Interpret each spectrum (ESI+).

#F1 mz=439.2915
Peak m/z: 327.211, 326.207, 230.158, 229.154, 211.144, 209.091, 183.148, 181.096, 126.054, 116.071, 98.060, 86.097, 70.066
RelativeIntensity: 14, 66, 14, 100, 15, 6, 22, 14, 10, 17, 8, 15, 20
Likely formula C22H38N4O5 ([M+H]+, ion C22H39N4O5+). (p = 0.99). Eluted at 3.3 min.
Chance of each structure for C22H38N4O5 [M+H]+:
- CC(C)CC(N)C(=O)N1CCCC1C(=O)N1CCCC1C(=O)NC(CC(C)C)C(=O)O: 0.13
- CCC(C)C(N)C(=O)N1CCCC1C(=O)N1CCCC1C(=O)NC(CC(C)C)C(=O)O (in silico): 0.06
- CCC(C)C(N)C(=O)N1CCCC1C(=O)N1CCCC1C(=O)NC(C(=O)O)C(C)CC (in silico): 0.05
- CCC(C)C(NC(=O)C1CCCN1C(=O)C1CCCN1C(=O)C(N)CC(C)C)C(=O)O (in silico): 0.04
- none of these: 0.72
Annotated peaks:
- 326.207 C16H28N3O4+
- 229.154 C11H21N2O3+
- 211.144 C11H19N2O2+
- 209.091 C10H13N2O3+
- 183.148 C10H19N2O+
- 181.096 C9H13N2O2+
- 126.054 C6H8NO2+
- 116.071 C5H10NO2+
- 98.060 C5H8NO+
- 86.097 C5H12N+
- 70.066 C4H8N+

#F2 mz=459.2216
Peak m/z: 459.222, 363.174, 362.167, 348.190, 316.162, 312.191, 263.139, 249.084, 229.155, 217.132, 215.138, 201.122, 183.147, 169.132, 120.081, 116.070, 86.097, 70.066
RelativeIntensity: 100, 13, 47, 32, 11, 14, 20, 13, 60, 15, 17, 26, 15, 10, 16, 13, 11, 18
Likely formula C21H32N4O6 ([M+Na]+, ion C21H32N4NaO6+). (p = 0.94). Eluted at 3.3 min.
Chance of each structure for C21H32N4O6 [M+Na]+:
- CC(C)CC(NC(=O)C1CCCN1C(=O)C1CCC(=O)N1)C(=O)N1CCCC1C(=O)O (in silico): 0.08
- CCC(C)C(NC(=O)C1CCCN1C(=O)C1CCC(=O)N1)C(=O)N1CCCC1C(=O)O (in silico): 0.07
- none of these: 0.85
Annotated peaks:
- 459.222 precursor
- 362.167 C16H25N3NaO5+
- 348.190 C18H26N3O4+
- 316.162 C15H23N3NaO3+
- 312.191 C15H26N3O4+
- 249.084 C10H14N2NaO4+
- 229.155 C11H21N2O3+
- 217.132 C13H17N2O+
- 215.138 C10H19N2O3+
- 169.132 C9H17N2O+
- 120.081 C8H10N+
- 116.070 C5H10NO2+

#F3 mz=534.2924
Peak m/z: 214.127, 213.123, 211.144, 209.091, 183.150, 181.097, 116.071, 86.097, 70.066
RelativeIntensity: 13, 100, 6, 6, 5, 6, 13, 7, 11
Composition C26H40N5O7+; not identified further. (p = 0.97). Eluted at 3.3 min.
Annotated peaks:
- 213.123 C10H17N2O3+
- 211.144 C11H19N2O2+
- 183.150 C10H19N2O+
- 181.097 C9H13N2O2+
- 116.071 C5H10NO2+
- 86.097 C5H12N+
- 70.066 C4H8N+

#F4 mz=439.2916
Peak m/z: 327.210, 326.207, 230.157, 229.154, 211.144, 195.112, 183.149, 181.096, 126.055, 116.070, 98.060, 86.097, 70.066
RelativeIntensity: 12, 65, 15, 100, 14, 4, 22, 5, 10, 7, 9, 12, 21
Likely formula C22H38N4O5 ([M+H]+, ion C22H39N4O5+). (p = 0.96). Eluted at 3.3 min.
Chance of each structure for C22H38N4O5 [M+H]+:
- CC(C)CC(N)C(=O)N1CCCC1C(=O)N1CCCC1C(=O)NC(CC(C)C)C(=O)O: 0.04
- CCC(C)C(NC(=O)C1CCCN1C(=O)C1CCCN1C(=O)C(N)CC(C)C)C(=O)O (in silico): 0.04
- CCC(C)C(N)C(=O)N1CCCC1C(=O)N1CCCC1C(=O)NC(C(=O)O)C(C)CC (in silico): 0.03
- CCC(C)C(N)C(=O)N1CCCC1C(=O)N1CCCC1C(=O)NC(CC(C)C)C(=O)O (in silico): 0.03
- none of these: 0.86
Annotated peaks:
- 326.207 C16H28N3O4+
- 229.154 C11H21N2O3+
- 211.144 C11H19N2O2+
- 195.112 C10H15N2O2+
- 183.149 C10H19N2O+
- 181.096 C9H13N2O2+
- 126.055 C6H8NO2+
- 116.070 C5H10NO2+
- 98.060 C5H8NO+
- 86.097 C5H12N+
- 70.066 C4H8N+

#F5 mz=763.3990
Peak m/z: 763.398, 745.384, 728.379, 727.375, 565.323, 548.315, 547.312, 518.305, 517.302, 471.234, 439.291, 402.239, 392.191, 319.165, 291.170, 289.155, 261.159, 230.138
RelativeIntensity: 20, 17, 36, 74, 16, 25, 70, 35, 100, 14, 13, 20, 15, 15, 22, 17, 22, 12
Not annotated. Eluted at 3.3 min.

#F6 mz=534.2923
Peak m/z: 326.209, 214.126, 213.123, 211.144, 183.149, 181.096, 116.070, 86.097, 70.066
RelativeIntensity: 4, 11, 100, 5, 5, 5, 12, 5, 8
Likely formula C26H39N5O7 ([M+H]+, ion C26H40N5O7+). (p = 0.96). Eluted at 3.3 min.
Annotated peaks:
- 213.123 C10H17N2O3+
- 211.144 C11H19N2O2+
- 183.149 C10H19N2O+
- 116.070 C5H10NO2+
- 86.097 C5H12N+

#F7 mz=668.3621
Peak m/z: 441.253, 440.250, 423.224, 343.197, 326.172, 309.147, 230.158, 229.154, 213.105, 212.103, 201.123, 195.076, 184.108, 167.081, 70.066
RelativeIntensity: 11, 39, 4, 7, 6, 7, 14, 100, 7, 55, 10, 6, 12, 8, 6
Likely formula C30H49N7O10 ([M+H]+, ion C30H50N7O10+). Class: Peptidomimetics. (p = 1.00). Eluted at 3.3 min.
Annotated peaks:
- 440.250 C20H34N5O6+
- 343.197 C15H27N4O5+
- 309.147 C20H21O3+
- 229.154 C11H21N2O3+
- 212.103 C9H14N3O3+
- 201.123 C9H17N2O3+
- 195.076 C9H11N2O3+
- 184.108 C8H14N3O2+
- 167.081 C8H11N2O2+
- 70.066 C4H8N+

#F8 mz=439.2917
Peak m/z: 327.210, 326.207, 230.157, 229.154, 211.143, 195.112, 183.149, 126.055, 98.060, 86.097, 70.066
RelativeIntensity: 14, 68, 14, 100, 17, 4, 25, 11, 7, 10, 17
Likely formula C22H38N4O5 ([M+H]+, ion C22H39N4O5+). (p = 1.00). Eluted at 3.3 min.
Chance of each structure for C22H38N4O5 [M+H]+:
- CC(C)CC(N)C(=O)N1CCCC1C(=O)N1CCCC1C(=O)NC(CC(C)C)C(=O)O: 0.13
- CCC(C)C(N)C(=O)N1CCCC1C(=O)N1CCCC1C(=O)NC(CC(C)C)C(=O)O (in silico): 0.06
- CCC(C)C(N)C(=O)N1CCCC1C(=O)N1CCCC1C(=O)NC(C(=O)O)C(C)CC (in silico): 0.05
- CCC(C)C(NC(=O)C1CCCN1C(=O)C1CCCN1C(=O)C(N)CC(C)C)C(=O)O (in silico): 0.04
- none of these: 0.72
Annotated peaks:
- 326.207 C16H28N3O4+
- 229.154 C11H21N2O3+
- 211.143 C11H19N2O2+
- 195.112 C10H15N2O2+
- 183.149 C10H19N2O+
- 126.055 C6H8NO2+
- 98.060 C5H8NO+
- 86.097 C5H12N+
- 70.066 C4H8N+

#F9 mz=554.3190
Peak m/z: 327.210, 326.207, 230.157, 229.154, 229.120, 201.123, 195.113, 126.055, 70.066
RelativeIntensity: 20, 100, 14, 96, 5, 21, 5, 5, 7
Likely formula C26H43N5O8 ([M+H]+, ion C26H44N5O8+). Class: Polypeptides. (p = 0.92). Eluted at 3.5 min.
Chance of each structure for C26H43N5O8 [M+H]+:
- CCC(C)C(NC(=O)C1CCCN1C(=O)C1CCCN1C(=O)C(NC(=O)C(N)CC(=O)O)C(C)CC)C(=O)O (in silico): 0.08
- CCC(C)C(NC(=O)C(N)CC(=O)O)C(=O)N1CCCC1C(=O)N1CCCC1C(=O)NC(CC(C)C)C(=O)O (in silico): 0.03
- none of these: 0.89
Annotated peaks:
- 326.207 C16H28N3O4+
- 229.154 C11H21N2O3+
- 201.123 C9H17N2O3+
- 195.113 C10H15N2O2+
- 126.055 C6H8NO2+

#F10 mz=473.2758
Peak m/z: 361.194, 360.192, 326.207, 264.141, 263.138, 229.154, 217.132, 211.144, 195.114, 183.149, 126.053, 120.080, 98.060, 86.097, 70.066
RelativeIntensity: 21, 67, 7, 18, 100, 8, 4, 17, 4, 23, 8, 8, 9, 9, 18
Likely formula C25H36N4O5 ([M+H]+, ion C25H37N4O5+). (p = 1.00). Eluted at 3.5 min.
Chance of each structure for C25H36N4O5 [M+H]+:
- CCC(C)C(N)C(=O)N1CCCC1C(=O)N1CCCC1C(=O)NC(Cc1ccccc1)C(=O)O (in silico): 0.06
- CC(C)CC(N)C(=O)N1CCCC1C(=O)N1CCCC1C(=O)NC(Cc1ccccc1)C(=O)O (in silico): 0.05
- none of these: 0.89
Annotated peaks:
- 360.192 C19H26N3O4+
- 326.207 C16H28N3O4+
- 263.138 C14H19N2O3+
- 229.154 C11H21N2O3+
- 211.144 C11H19N2O2+
- 183.149 C10H19N2O+
- 120.080 C8H10N+
- 98.060 C5H8NO+
- 86.097 C5H12N+

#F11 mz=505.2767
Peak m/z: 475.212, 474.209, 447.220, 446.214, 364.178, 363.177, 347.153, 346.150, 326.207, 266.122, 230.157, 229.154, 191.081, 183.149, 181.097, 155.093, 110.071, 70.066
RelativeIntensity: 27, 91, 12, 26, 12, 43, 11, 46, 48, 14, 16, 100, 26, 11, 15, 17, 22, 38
No confident match or formula. Eluted at 3.5 min.

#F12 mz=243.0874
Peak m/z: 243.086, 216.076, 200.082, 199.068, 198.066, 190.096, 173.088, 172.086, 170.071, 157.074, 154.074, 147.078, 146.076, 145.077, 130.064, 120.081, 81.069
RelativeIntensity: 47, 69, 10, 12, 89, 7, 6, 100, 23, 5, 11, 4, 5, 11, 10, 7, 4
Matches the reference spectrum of lumichrome. Formula C12H10N4O2, ion [M+H]+, structure Cc1cc2nc3[nH]c(=O)[nH]c(=O)c3nc2cc1C. Eluted at 3.5 min.
Annotated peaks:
- 243.086 precursor
- 216.076 C11H10N3O2+
- 200.082 C11H10N3O+
- 198.066 C11H8N3O+
- 172.086 C10H10N3+
- 170.071 C10H8N3+
- 130.064 C9H8N+

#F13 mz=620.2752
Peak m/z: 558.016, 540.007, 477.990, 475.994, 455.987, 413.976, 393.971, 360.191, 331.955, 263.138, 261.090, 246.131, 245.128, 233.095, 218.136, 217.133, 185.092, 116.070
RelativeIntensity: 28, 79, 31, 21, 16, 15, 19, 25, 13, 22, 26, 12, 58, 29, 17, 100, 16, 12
Likely formula C29H41N5O8S ([M+H]+, ion C29H42N5O8S+). (p = 0.97). Eluted at 3.6 min.
Chance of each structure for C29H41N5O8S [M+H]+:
- CSCCC(NC(=O)C(N)CCC(=O)O)C(=O)N1CCCC1C(=O)NC(Cc1ccccc1)C(=O)N1CCCC1C(=O)O (in silico): 0.23
- none of these: 0.77
Annotated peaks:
- 263.138 C14H19N2O3+
- 245.128 C14H17N2O2+
- 217.133 C13H17N2O+
- 185.092 C8H13N2O3+
- 116.070 C5H10NO2+

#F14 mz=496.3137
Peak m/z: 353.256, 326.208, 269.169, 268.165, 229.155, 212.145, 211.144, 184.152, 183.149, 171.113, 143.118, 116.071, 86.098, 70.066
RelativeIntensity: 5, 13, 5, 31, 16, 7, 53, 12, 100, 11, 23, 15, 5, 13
Likely formula C24H41N5O6 ([M+H]+, ion C24H42N5O6+). Class: Polypeptides. (p = 0.99). Eluted at 3.6 min.
Annotated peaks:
- 326.208 C16H28N3O4+
- 268.165 C13H22N3O3+
- 229.155 C11H21N2O3+
- 211.144 C11H19N2O2+
- 183.149 C10H19N2O+
- 171.113 C8H15N2O2+
- 143.118 C7H15N2O+
- 116.071 C5H10NO2+
- 70.066 C4H8N+

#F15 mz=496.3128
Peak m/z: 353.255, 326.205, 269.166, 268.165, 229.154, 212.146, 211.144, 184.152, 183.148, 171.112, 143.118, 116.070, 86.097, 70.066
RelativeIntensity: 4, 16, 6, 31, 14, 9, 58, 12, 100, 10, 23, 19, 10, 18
Likely formula C24H41N5O6 ([M+H]+, ion C24H42N5O6+). (p = 0.99). Eluted at 3.6 min.
Annotated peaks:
- 353.255 C18H33N4O3+
- 268.165 C13H22N3O3+
- 229.154 C11H21N2O3+
- 211.144 C11H19N2O2+
- 183.148 C10H19N2O+
- 171.112 C8H15N2O2+
- 143.118 C7H15N2O+
- 116.070 C5H10NO2+
- 86.097 C5H12N+

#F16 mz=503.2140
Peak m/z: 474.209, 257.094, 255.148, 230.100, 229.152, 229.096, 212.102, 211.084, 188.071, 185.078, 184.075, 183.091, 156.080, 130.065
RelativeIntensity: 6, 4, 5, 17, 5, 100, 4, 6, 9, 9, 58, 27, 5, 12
Unassigned. Eluted at 3.7 min.

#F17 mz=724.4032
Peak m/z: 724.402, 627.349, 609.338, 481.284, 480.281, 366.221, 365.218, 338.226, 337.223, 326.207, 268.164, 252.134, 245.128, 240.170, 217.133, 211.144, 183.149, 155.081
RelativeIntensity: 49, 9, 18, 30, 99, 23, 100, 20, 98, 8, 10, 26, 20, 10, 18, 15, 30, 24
Likely formula C37H53N7O8 ([M+H]+, ion C37H54N7O8+). (p = 0.99). Eluted at 3.7 min.
Chance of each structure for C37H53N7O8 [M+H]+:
- CCC(C)C(NC(=O)C1CCCN1C(=O)CNC(=O)C1CCCN1C(=O)C(Cc1ccccc1)NC(=O)C1CCCN1)C(=O)N1CCCC1C(=O)O (in silico): 0.15
- CC(C)CC(NC(=O)C1CCCN1C(=O)CNC(=O)C1CCCN1C(=O)C(Cc1ccccc1)NC(=O)C1CCCN1)C(=O)N1CCCC1C(=O)O (in silico): 0.03
- none of these: 0.82
Annotated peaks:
- 724.402 precursor
- 627.349 C32H47N6O7+
- 480.281 C23H38N5O6+
- 365.218 C18H29N4O4+
- 337.223 C17H29N4O3+
- 268.164 C13H22N3O3+
- 252.134 C12H18N3O3+
- 245.128 C14H17N2O2+
- 240.170 C12H22N3O2+
- 217.133 C13H17N2O+
- 211.144 C11H19N2O2+
- 183.149 C10H19N2O+
- 155.081 C7H11N2O2+

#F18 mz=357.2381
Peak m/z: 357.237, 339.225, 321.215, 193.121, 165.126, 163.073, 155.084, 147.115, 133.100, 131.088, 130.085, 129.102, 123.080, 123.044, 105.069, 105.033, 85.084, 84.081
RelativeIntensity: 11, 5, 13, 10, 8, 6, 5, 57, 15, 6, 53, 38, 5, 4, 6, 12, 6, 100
Likely formula C18H32N2O5 ([M+H]+, ion C18H33N2O5+). (p = 0.96). Eluted at 3.9 min.
Annotated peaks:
- 357.237 precursor
- 193.121 C12H17O2+
- 165.126 C11H17O+
- 155.084 C12H11+
- 130.085 C6H12NO2+
- 129.102 C6H13N2O+
- 123.080 C8H11O+
- 123.044 C7H7O2+
- 105.069 C8H9+
- 105.033 C7H5O+
- 84.081 C5H10N+

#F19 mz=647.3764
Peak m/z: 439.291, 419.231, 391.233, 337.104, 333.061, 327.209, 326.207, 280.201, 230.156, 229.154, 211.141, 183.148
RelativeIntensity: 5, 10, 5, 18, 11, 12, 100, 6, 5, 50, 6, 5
Likely formula C32H50N6O8 ([M+H]+, ion C32H51N6O8+). Class: Polypeptides. (p = 0.98). Eluted at 3.9 min.
Annotated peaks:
- 439.291 C22H39N4O5+
- 337.104 C16H13N6O3+
- 333.061 C17H9N4O4+
- 326.207 C16H28N3O4+
- 280.201 C15H26N3O2+
- 229.154 C11H21N2O3+
- 183.148 C10H19N2O+

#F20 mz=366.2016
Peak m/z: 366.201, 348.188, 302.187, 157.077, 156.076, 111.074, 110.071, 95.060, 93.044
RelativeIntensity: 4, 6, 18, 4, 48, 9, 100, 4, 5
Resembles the [M+H]+ spectrum of a known compound (CCCCCCCCCC(=O)N=C(Cc1c[nH]cn1)C(=O)O, m/z 308.1969); the precursor differs by +C2H2O2. (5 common, 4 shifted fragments) So [M+H]+ of C18H27N3O5. The link is tentative. Eluted at 3.9 min.
Annotated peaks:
- 366.201 precursor
- 156.076 C6H10N3O2+
- 110.071 C5H8N3+
- 95.060 C5H7N2+
- 93.044 C5H5N2+

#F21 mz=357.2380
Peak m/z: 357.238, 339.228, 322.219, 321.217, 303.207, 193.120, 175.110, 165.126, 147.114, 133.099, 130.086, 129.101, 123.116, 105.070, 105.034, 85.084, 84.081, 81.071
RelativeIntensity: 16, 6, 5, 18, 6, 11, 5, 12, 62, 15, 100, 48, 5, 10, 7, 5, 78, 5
Likely formula C18H32N2O5 ([M+H]+, ion C18H33N2O5+). (p = 0.96). Eluted at 3.9 min.
Annotated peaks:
- 357.238 precursor
- 339.228 C18H31N2O4+
- 321.217 C18H29N2O3+
- 303.207 C18H27N2O2+
- 165.126 C11H17O+
- 130.086 C6H12NO2+
- 129.101 C6H13N2O+
- 123.116 C9H15+
- 105.070 C8H9+
- 105.034 C7H5O+
- 84.081 C5H10N+

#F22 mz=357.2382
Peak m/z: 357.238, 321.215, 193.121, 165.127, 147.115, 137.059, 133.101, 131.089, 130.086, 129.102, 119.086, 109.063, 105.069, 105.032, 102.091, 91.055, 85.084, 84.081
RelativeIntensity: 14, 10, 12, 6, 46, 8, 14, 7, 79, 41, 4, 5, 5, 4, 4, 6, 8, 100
Likely formula C18H32N2O5 ([M+H]+, ion C18H33N2O5+). (p = 0.97). Eluted at 4.0 min.
Annotated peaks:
- 357.238 precursor
- 193.121 C12H17O2+
- 165.127 C11H17O+
- 137.059 C8H9O2+
- 133.101 C10H13+
- 130.086 C6H12NO2+
- 129.102 C6H13N2O+
- 119.086 C9H11+
- 105.069 C8H9+
- 105.032 C7H5O+
- 102.091 C5H12NO+
- 91.055 C7H7+
- 84.081 C5H10N+

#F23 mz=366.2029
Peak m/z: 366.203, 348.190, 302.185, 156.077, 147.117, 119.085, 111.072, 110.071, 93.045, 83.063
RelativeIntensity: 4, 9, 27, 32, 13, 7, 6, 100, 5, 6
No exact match. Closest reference: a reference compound, CCCCCCCCCC(=O)N=C(Cc1c[nH]cn1)C(=O)O ([M+H]+ 308.1969), shifted by +58.0055 (+C2H2O2). 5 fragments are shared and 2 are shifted. That gives C18H27N3O5 ([M+H]+). The scaffold is a hypothesis. Eluted at 4.0 min.
Annotated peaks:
- 366.203 precursor
- 348.190 C18H26N3O4+
- 156.077 C6H10N3O2+
- 110.071 C5H8N3+
- 93.045 C5H5N2+

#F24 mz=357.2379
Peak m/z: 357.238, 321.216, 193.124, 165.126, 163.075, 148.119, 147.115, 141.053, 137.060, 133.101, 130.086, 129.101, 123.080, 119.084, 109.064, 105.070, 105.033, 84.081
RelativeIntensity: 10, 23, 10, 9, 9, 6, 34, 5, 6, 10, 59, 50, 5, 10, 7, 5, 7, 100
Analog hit: FA 10:1 amide of lysine | [M+H]+ | delta +58.0055 | +C2H2O2. 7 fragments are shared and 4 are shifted. Formula C18H32N2O5, [M+H]+. Treat the relationship as a lead only. Eluted at 4.0 min.
Annotated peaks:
- 357.238 precursor
- 321.216 C18H29N2O3+
- 137.060 C8H9O2+
- 130.086 C6H12NO2+
- 129.101 C6H13N2O+
- 84.081 C5H10N+

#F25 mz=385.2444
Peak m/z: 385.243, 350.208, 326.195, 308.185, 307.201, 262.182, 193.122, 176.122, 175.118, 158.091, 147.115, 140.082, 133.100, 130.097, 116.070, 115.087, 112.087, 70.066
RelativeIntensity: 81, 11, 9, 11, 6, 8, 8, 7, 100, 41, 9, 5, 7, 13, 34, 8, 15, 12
Likely formula C18H32N4O5 ([M+H]+, ion C18H33N4O5+). (p = 0.98). Eluted at 4.0 min.
Annotated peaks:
- 385.243 precursor
- 350.208 C18H28N3O4+
- 326.195 C17H28NO5+
- 308.185 C17H26NO4+
- 307.201 C17H27N2O3+
- 193.122 C12H17O2+
- 175.118 C6H15N4O2+
- 158.091 C6H12N3O2+
- 140.082 C6H10N3O+
- 133.100 C10H13+
- 130.097 C5H12N3O+
- 116.070 C5H10NO2+
- 115.087 C5H11N2O+
- 112.087 C5H10N3+
- 70.066 C4H8N+

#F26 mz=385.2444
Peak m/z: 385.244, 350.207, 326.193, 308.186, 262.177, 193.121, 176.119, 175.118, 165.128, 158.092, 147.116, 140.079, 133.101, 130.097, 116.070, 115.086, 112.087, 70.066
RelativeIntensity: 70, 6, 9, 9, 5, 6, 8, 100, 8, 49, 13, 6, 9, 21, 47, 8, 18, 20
Likely formula C18H32N4O5 ([M+H]+, ion C18H33N4O5+). (p = 0.98). Eluted at 4.0 min.
Annotated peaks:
- 385.244 precursor
- 350.207 C18H28N3O4+
- 308.186 C17H26NO4+
- 175.118 C6H15N4O2+
- 158.092 C6H12N3O2+
- 147.116 C11H15+
- 133.101 C10H13+
- 130.097 C5H12N3O+
- 116.070 C5H10NO2+
- 115.086 C5H11N2O+
- 112.087 C5H10N3+
- 70.066 C4H8N+

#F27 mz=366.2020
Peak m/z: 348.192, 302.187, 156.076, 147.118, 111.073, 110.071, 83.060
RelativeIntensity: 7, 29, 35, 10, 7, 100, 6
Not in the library, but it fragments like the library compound (CCCCCCCCCC(=O)N=C(Cc1c[nH]cn1)C(=O)O) offset by +58.0055 = +C2H2O2. (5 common, 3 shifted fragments) Formula C18H27N3O5, [M+H]+. The link is tentative. Eluted at 4.0 min.
Annotated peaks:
- 348.192 C18H26N3O4+
- 156.076 C6H10N3O2+
- 110.071 C5H8N3+
- 83.060 C4H7N2+

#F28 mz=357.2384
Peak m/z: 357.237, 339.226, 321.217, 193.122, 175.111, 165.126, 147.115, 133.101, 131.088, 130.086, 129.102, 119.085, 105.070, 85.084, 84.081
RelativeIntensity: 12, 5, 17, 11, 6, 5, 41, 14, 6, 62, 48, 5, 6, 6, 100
Level 3: related to FA 10:1 amide of lysine, with +C2H2O2 (+58.0055 Da). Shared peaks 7, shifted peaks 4. Ion C18H33N2O5+, neutral C18H32N2O5. The formula is firmer than the structure. Eluted at 4.1 min.
Annotated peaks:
- 357.237 precursor
- 321.217 C18H29N2O3+
- 193.122 C12H17O2+
- 130.086 C6H12NO2+
- 129.102 C6H13N2O+
- 84.081 C5H10N+

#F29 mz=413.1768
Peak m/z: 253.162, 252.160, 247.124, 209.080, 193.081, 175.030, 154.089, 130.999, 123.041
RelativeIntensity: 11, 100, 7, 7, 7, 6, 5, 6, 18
No annotation. Eluted at 4.4 min.

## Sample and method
Sample origin: Homo sapiens
Instrument: maXis
Study design: Preterm infants born to mothers with or without a history of asthma were followed in the NICU. Stool (FS) and breast milk feed (BMS) samples were profiled by untargeted LC-MS/MS to compare metabolomes between maternal asthma and control groups over the first weeks of life.
Material: milk feed
Method: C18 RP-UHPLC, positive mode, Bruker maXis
Clinical group: preterm infant
Project: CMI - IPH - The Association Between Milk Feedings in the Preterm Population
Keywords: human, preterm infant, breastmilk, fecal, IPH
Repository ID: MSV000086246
